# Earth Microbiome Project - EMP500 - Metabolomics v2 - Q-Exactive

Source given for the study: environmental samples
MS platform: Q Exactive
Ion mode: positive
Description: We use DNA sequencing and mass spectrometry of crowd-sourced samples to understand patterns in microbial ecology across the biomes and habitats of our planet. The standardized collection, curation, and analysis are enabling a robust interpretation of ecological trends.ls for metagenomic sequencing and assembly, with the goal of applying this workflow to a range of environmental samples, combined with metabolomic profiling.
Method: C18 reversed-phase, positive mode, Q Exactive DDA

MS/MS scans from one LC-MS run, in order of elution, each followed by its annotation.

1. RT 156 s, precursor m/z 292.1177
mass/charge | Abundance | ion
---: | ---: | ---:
55.0548 | 6.3 | C4H7+
82.0652 | 22.0 | C5H8N+
119.0493 | 3.8 | 
128.0706 | 69.1 | C6H10NO2+
131.0488 | 3.1 | 
146.0810 | 6.4 | C6H12NO3+
147.0440 | 100.0 | C9H7O2+
192.0657 | 8.8 | C10H10NO3+
246.1492 | 3.2 | 
274.0355 | 3.6 | 
274.1084 | 5.1 | C15H16NO4+ (H2O lost)
274.1444 | 7.7 | 
292.1172 | 46.1 | C15H18NO5+ precursor
Interpretation: C15H18NO5+; most likely C15H17NO5 as [M+H]+. No structure assigned. Class: Cinnamic acids and derivatives. Estimated probability 0.93.
Ranked candidates for C15H17NO5 [M+H]+: O=C(C=Cc1ccc(O)cc1)OC1CCNC(C(=O)O)C1 (in silico), p=0.06; O=C(C=Cc1ccc(O)cc1)OC1CCC(C(=O)O)NC1 (in silico), p=0.03; CN1CC(Oc2ccc(C=CC(=O)O)cc2)CC1C(=O)O, p=0.03; not listed, p=0.88

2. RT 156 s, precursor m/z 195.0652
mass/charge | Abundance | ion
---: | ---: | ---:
55.0183 | 15.7 | C3H3O+
67.0546 | 10.6 | C5H7+
69.0340 | 13.0 | C4H5O+
79.0544 | 18.6 | C6H7+
81.0700 | 17.8 | C6H9+
83.0492 | 12.8 | C5H7O+
91.0543 | 15.6 | C7H7+
93.0699 | 44.3 | C7H9+
95.0491 | 35.1 | C6H7O+
95.0856 | 16.6 | C7H11+ (C3O4 lost)
97.0647 | 10.0 | C6H9O+ (C4H2O3 lost)
105.0699 | 12.8 | C8H9+ (C2H2O4 lost)
107.0491 | 19.5 | C7H7O+ (C3H4O3 lost)
107.0855 | 34.7 | C8H11+ (C2O4 lost)
111.0802 | 10.6 | C7H11O+ (C3O3 lost)
121.0647 | 24.7 | C8H9O+ (C2H2O3 lost)
121.1012 | 18.5 | 
125.0597 | 11.6 | C7H9O2+ (C3H2O2 lost)
131.0854 | 22.8 | 
133.1010 | 15.5 | 
135.0440 | 17.2 | C8H7O2+ (C2H4O2 lost)
135.0803 | 48.0 | 
135.1168 | 42.0 | 
136.0474 | 17.0 | 
149.0598 | 26.9 | C9H9O2+ (CH2O2 lost)
149.0961 | 80.6 | 
153.0546 | 14.4 | C8H9O3+ (C2H2O lost)
159.1167 | 13.3 | 
163.0387 | 14.8 | C9H7O3+ (CH4O lost)
167.0706 | 20.5 | C9H11O3+ (CO lost)
167.1068 | 16.2 | 
177.0547 | 81.8 | C10H9O3+ (H2O lost)
177.0908 | 23.3 | 
177.1274 | 24.6 | 
180.0415 | 12.9 | C9H8O4+•
195.0650 | 100.0 | C10H11O4+ precursor
Interpretation: The ion is C10H11O4+. Estimated probability 0.99.

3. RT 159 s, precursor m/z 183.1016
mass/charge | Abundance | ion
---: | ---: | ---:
55.0183 | 4.4 | C3H3O+
57.0340 | 9.2 | C3H5O+
67.0546 | 11.1 | C5H7+
69.0338 | 3.7 | C4H5O+
71.0494 | 32.1 | C4H7O+
79.0543 | 3.4 | C6H7+
81.0337 | 3.2 | C5H5O+
81.0700 | 8.7 | C6H9+
83.0493 | 8.8 | C5H7O+
85.0285 | 9.0 | C4H5O2+ (C6H10O lost)
85.0649 | 12.6 | 
91.0542 | 6.0 | C7H7+ (C3H8O3 lost)
93.0699 | 10.7 | C7H9+ (C3H6O3 lost)
95.0492 | 10.1 | C6H7O+ (C4H8O2 lost)
95.0856 | 16.0 | C7H11+ (C3H4O3 lost)
99.0441 | 9.7 | C5H7O2+ (C5H8O lost)
101.0233 | 5.1 | 
105.0700 | 9.9 | C8H9+ (C2H6O3 lost)
109.0648 | 13.7 | C7H9O+ (C3H6O2 lost)
109.1012 | 12.0 | C8H13+ (C2H2O3 lost)
111.0441 | 15.4 | C6H7O2+ (C4H8O lost)
113.0597 | 4.7 | 
119.0856 | 15.4 | C9H11+ (CH2O2 + H2O lost)
121.0648 | 3.1 | C8H9O+ (C2H6O2 lost)
121.1015 | 3.4 | 
123.0443 | 5.4 | C7H7O2+ (C3H8O lost)
123.0804 | 100.0 | C8H11O+ (C2H4O2 lost)
137.0600 | 3.0 | 
137.0961 | 62.7 | C9H13O+ (CH2O2 lost)
139.0752 | 4.1 | C8H11O2+ (C2H4O lost)
141.0909 | 13.9 | 
147.0804 | 7.9 | C10H11O+ (2 H2O lost)
155.1066 | 16.7 | C9H15O2+ (CO lost)
165.0910 | 39.7 | C10H13O2+ (H2O lost)
183.1031 | 23.4 | C10H15O3+ precursor
Interpretation: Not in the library, but it fragments like Dihydroactinidiolide (CC1(C)CCCC2(C)OC(=O)C=C12) offset by +1.9793 = +O -CH2. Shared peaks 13, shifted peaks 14. Formula C10H14O3, [M+H]+. The link is tentative.

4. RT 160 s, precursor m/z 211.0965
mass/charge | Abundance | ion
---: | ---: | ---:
67.0546 | 4.3 | 
79.0544 | 4.3 | C6H7+
81.0700 | 4.3 | 
85.0649 | 6.5 | 
91.0542 | 4.7 | C7H7+
93.0699 | 4.1 | 
95.0491 | 4.9 | C6H7O+
95.0855 | 3.6 | 
97.0647 | 3.2 | 
99.0440 | 5.9 | 
105.0698 | 6.0 | C8H9+
107.0491 | 4.1 | C7H7O+
113.0595 | 3.7 | 
119.0491 | 11.0 | C8H7O+ (C3H8O3 lost)
119.0856 | 3.4 | 
121.0283 | 4.9 | 
123.0440 | 16.0 | C7H7O2+ (C4H8O2 lost)
123.0803 | 4.3 | 
125.0961 | 6.6 | 
133.1012 | 8.0 | 
137.0597 | 5.7 | C8H9O2+ (C3H6O2 lost)
147.0440 | 21.5 | C9H7O2+ (C2H8O2 lost)
147.1168 | 5.2 | 
151.0753 | 15.3 | C9H11O2+ (C2H4O2 lost)
151.1117 | 7.6 | 
155.0339 | 7.7 | C7H7O4+ (C4H8 lost)
155.0699 | 4.1 | 
165.0546 | 5.0 | 
167.0702 | 22.6 | C9H11O3+ (C2H4O lost)
170.0573 | 100.0 | C8H10O4+•
175.1117 | 3.8 | 
179.0701 | 61.7 | C10H11O3+ (CH4O lost)
193.0493 | 3.8 | 
193.1221 | 6.5 | 
196.0362 | 4.5 | 
211.0960 | 12.3 | C11H15O4+ precursor
Interpretation: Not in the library, but it fragments like 4-Allyl-2,6-dimethoxyphenol (C=CCc1cc(OC)c(O)c(OC)c1) offset by +15.9949 = +O. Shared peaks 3, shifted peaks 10. Ion C11H15O4+, neutral C11H14O4. Treat the relationship as a lead only.

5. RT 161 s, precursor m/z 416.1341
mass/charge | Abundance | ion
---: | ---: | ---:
55.0547 | 24.6 | C4H7+
59.0496 | 4.4 | C3H7O+
83.0493 | 9.5 | C5H7O+
101.0597 | 20.0 | C5H9O2+
284.0553 | 73.1 | C15H10NO5+
301.0582 | 6.5 | 
316.0814 | 36.5 | C16H14NO6+
416.1337 | 100.0 | C21H22NO8+ precursor
Interpretation: Best ion formula, uncertain: C21H22NO8+. Estimated probability 0.80.

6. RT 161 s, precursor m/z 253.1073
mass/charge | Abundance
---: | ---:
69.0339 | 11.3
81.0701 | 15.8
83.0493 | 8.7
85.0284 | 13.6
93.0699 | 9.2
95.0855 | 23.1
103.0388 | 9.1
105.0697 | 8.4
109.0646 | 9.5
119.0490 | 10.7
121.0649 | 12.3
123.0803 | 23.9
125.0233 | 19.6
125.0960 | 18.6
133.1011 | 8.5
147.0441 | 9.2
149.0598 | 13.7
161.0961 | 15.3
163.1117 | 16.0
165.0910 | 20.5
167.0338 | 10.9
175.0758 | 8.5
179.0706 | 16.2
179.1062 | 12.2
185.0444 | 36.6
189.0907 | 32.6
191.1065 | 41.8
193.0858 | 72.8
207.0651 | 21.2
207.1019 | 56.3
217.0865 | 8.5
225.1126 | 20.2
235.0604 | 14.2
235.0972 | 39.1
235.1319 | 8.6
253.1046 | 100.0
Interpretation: Unknown.

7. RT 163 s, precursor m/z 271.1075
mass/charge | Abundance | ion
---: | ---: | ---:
156.0654 | 11.9 | C7H10NO3+
157.0692 | 15.2 | 
207.0916 | 28.1 | C14H11N2+ (CH2O2 + H2O lost)
235.0866 | 31.9 | C15H11N2O+ (2 H2O lost)
253.0971 | 100.0 | C15H13N2O2+ (H2O lost)
271.1076 | 49.3 | C15H15N2O3+ precursor
Interpretation: C15H15N2O3+; most likely C15H14N2O3 as [M+H]+. No structure assigned. Estimated probability 0.94.
Ranked candidates: Apaziquone, Cn1c(C=CCO)c(CO)c2c1C(=O)C=C(N1CC1)C2=O as [M+H-H2O]+, p=0.10; 2-[(4-hydroxy-3,5-dimethylphenyl)diazenyl]benzoic acid, Cc1cc(N=Nc2ccccc2C(=O)O)cc(C)c1O as [M+H]+, p=0.03; not listed, p=0.87

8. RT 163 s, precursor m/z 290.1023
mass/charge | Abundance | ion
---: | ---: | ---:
79.0544 | 5.2 | C6H7+
103.0542 | 30.9 | C8H7+
107.0491 | 19.3 | C7H7O+
131.0491 | 29.0 | C9H7O+
142.0498 | 48.8 | C6H8NO3+
149.0596 | 3.0 | C9H9O2+
272.1278 | 3.4 | 
290.1024 | 100.0 | C15H16NO5+ precursor
Interpretation: C15H16NO5+; most likely C15H15NO5 as [M+H]+. No structure assigned. Estimated probability 0.95.
Ranked candidates for C15H15NO5 [M+H]+: O=C(O)C(Cc1ccccc1)n1cc(O)c(=O)cc1CO (in silico), p=0.13; not listed, p=0.87

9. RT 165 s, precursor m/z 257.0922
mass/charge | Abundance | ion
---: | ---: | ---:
169.0759 | 6.9 | C11H9N2+ (C3H4O3 lost)
183.0915 | 2.1 | C12H11N2+ (C2H2O3 lost)
184.0756 | 2.6 | C12H10NO+ (C2H3NO2 lost)
193.0756 | 1.7 | 
211.0865 | 49.4 | C13H11N2O+ (CH2O2 lost)
229.0972 | 45.4 | C13H13N2O2+ (CO lost)
239.0813 | 5.2 | C14H11N2O2+ (H2O lost)
257.0920 | 100.0 | C14H13N2O3+ precursor
Interpretation: The ion is C14H13N2O3+. Estimated probability 1.00.

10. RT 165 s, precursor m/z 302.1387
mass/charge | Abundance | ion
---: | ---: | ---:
55.0547 | 9.0 | C4H7+
59.0496 | 1.7 | 
83.0492 | 5.1 | C5H7O+
86.0965 | 2.1 | 
101.0597 | 11.4 | C5H9O2+
105.0698 | 2.1 | C8H9+
202.0861 | 53.0 | C12H12NO2+
274.0425 | 2.2 | 
302.1385 | 100.0 | C17H20NO4+ precursor
Interpretation: Best ion formula, uncertain: C17H20NO4+. Another ion of the same compound would help confirm this. Estimated probability 0.61.

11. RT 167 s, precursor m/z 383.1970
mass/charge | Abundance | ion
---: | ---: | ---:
70.0655 | 16.5 | C4H8N+
72.0811 | 51.1 | C4H10N+
140.0342 | 3.5 | C6H6NO3+
147.0444 | 2.4 | 
154.0498 | 3.1 | C7H8NO3+
211.0751 | 4.4 | C14H11O2+
252.1019 | 22.7 | C16H14NO2+
253.0857 | 11.7 | C16H13O3+
294.1124 | 18.9 | C18H16NO3+ (C4H11NO lost)
295.0963 | 3.4 | C18H15O4+ (C4H12N2 lost)
324.1610 | 2.9 | 
341.1862 | 6.3 | C20H25N2O3+ (C2H2O lost)
365.1861 | 77.2 | C22H25N2O3+ (H2O lost)
366.1713 | 3.6 | 
383.1985 | 100.0 | C22H27N2O4+ precursor
Interpretation: C22H27N2O4+; most likely C22H26N2O4 as [M+H]+. No structure assigned. Estimated probability 0.71.
Ranked candidates for C22H26N2O4 [M+H]+: O=C1CCc2ccc(cc2)Oc2cc(ccc2O)CCC(=O)NCCCCN1 (in silico), p=0.18; O=C1CCc2ccc(O)c(c2)-c2cc(ccc2O)CCC(=O)NCCCCN1 (in silico), p=0.03; not listed, p=0.79

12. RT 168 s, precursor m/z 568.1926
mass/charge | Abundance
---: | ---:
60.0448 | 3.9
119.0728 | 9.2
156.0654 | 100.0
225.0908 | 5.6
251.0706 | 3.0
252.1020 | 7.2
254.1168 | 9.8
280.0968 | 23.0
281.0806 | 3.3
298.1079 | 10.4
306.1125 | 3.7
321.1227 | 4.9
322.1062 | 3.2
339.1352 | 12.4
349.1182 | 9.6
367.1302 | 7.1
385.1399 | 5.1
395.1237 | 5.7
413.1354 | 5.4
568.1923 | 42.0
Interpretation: Not annotated.

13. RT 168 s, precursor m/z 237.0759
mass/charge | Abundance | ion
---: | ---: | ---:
55.0548 | 1.0 | 
69.0339 | 1.4 | C4H5O+
71.0496 | 1.1 | 
81.0700 | 1.7 | C6H9+
85.0648 | 2.1 | C5H9O+
93.0699 | 1.6 | C7H9+
95.0856 | 1.6 | 
105.0698 | 1.2 | C8H9+
107.0857 | 2.2 | C8H11+
109.1013 | 1.2 | 
111.0804 | 1.6 | 
119.0855 | 1.1 | C9H11+
121.0646 | 1.3 | C8H9O+
121.1010 | 1.4 | 
125.0961 | 11.6 | 
131.0855 | 1.3 | C10H11+
135.0802 | 1.4 | C9H11O+
135.1168 | 1.3 | 
145.1008 | 1.5 | 
148.0527 | 1.2 | 
149.0960 | 1.1 | 
151.1118 | 3.2 | 
159.1168 | 2.0 | 
176.0468 | 16.9 | C10H8O3+•
177.0548 | 1.1 | 
181.0497 | 2.5 | C9H9O4+ (C3H4O lost)
191.0708 | 1.5 | C11H11O3+ (CH2O2 lost)
191.1062 | 1.2 | 
193.0502 | 1.2 | C10H9O4+ (C2H4O lost)
204.0417 | 27.4 | C11H8O4+•
209.0806 | 1.3 | C11H13O4+ (CO lost)
219.1025 | 1.1 | 
219.1379 | 1.9 | 
219.1730 | 1.3 | 
222.0522 | 8.5 | C11H10O5+•
237.0758 | 100.0 | C12H13O5+ precursor
Interpretation: C12H13O5+; most likely C12H12O5 as [M+H]+. No structure assigned. Estimated probability 0.98.

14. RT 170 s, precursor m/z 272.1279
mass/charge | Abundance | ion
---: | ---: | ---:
55.0547 | 17.3 | C4H7+
59.0496 | 3.1 | C3H7O+
83.0493 | 7.7 | C5H7O+
101.0597 | 24.5 | C5H9O2+
172.0756 | 73.1 | C11H10NO+
272.1278 | 100.0 | C16H18NO3+ precursor
Interpretation: The ion is C16H18NO3+. Estimated probability 1.00.

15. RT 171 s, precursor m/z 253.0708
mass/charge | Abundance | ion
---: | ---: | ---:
91.0542 | 4.3 | C7H7+
111.0805 | 2.7 | 
119.0491 | 24.1 | C8H7O+
125.0961 | 9.4 | 
147.0440 | 39.6 | C9H7O2+
164.0466 | 5.0 | 
179.0702 | 56.9 | C10H11O3+ (C2H2O3 lost)
192.0414 | 7.1 | 
207.0289 | 6.5 | C10H7O5+ (C2H6O lost)
207.0652 | 87.0 | C11H11O4+ (CH2O2 lost)
208.0366 | 8.9 | C10H8O5+•
220.0369 | 3.4 | 
223.0600 | 8.7 | C11H11O5+ (CH2O lost)
235.0600 | 37.0 | C12H11O5+ (H2O lost)
238.0471 | 12.5 | C11H10O6+•
253.0707 | 100.0 | C12H13O6+ precursor
Interpretation: C12H13O6+; most likely C12H12O6 as [M+H]+. No structure assigned. Estimated probability 0.94.

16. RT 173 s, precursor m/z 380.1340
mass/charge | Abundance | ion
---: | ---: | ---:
107.0491 | 13.0 | C7H7O+
135.0441 | 3.4 | 
235.0754 | 13.5 | C16H11O2+
253.0858 | 7.0 | C16H13O3+
271.0964 | 100.0 | C16H15O4+
299.0912 | 6.9 | C17H15O5+ (CH7NO3 lost)
317.1018 | 19.3 | C17H17O6+ (CH5NO2 lost)
Interpretation: C18H22NO8+; most likely C18H18O8 as [M+NH4]+. No structure assigned. Estimated probability 0.97.

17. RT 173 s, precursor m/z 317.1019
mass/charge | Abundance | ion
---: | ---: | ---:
79.0544 | 19.6 | C6H7+
91.0542 | 3.8 | 
95.0491 | 7.6 | C6H7O+
107.0491 | 100.0 | C7H7O+
108.0568 | 3.5 | 
119.0491 | 6.8 | C8H7O+
123.0439 | 6.6 | C7H7O2+
135.0439 | 18.5 | C8H7O2+
136.0518 | 16.5 | C8H8O2+•
137.0596 | 9.4 | C8H9O2+
151.0390 | 4.3 | C8H7O3+
207.0802 | 7.9 | C15H11O+
210.0669 | 3.9 | 
213.0658 | 3.6 | 
225.0909 | 7.3 | C15H13O2+ (C2H4O4 lost)
229.0494 | 4.5 | C13H9O4+ (C4H8O2 lost)
235.0753 | 48.7 | C16H11O2+ (CH6O4 lost)
253.0856 | 15.5 | C16H13O3+ (CH2O2 + H2O lost)
257.0809 | 7.8 | C15H13O4+ (C2H4O2 lost)
271.0963 | 64.3 | C16H15O4+ (CH2O2 lost)
302.0421 | 4.4 | 
Interpretation: The ion is C17H17O6+. Estimated probability 1.00.

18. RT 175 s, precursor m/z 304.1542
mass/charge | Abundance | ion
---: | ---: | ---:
55.0547 | 4.9 | C4H7+
83.0493 | 2.4 | C5H7O+
101.0597 | 5.6 | C5H9O2+
103.0541 | 6.1 | C8H7+
107.0490 | 3.6 | C7H7O+
131.0491 | 5.4 | C9H7O+
156.0654 | 8.5 | C7H10NO3+
204.1018 | 37.4 | C12H14NO2+
258.1241 | 1.5 | 
304.1535 | 100.0 | C17H22NO4+ precursor
Interpretation: The ion is C17H22NO4+. Estimated probability 0.97.
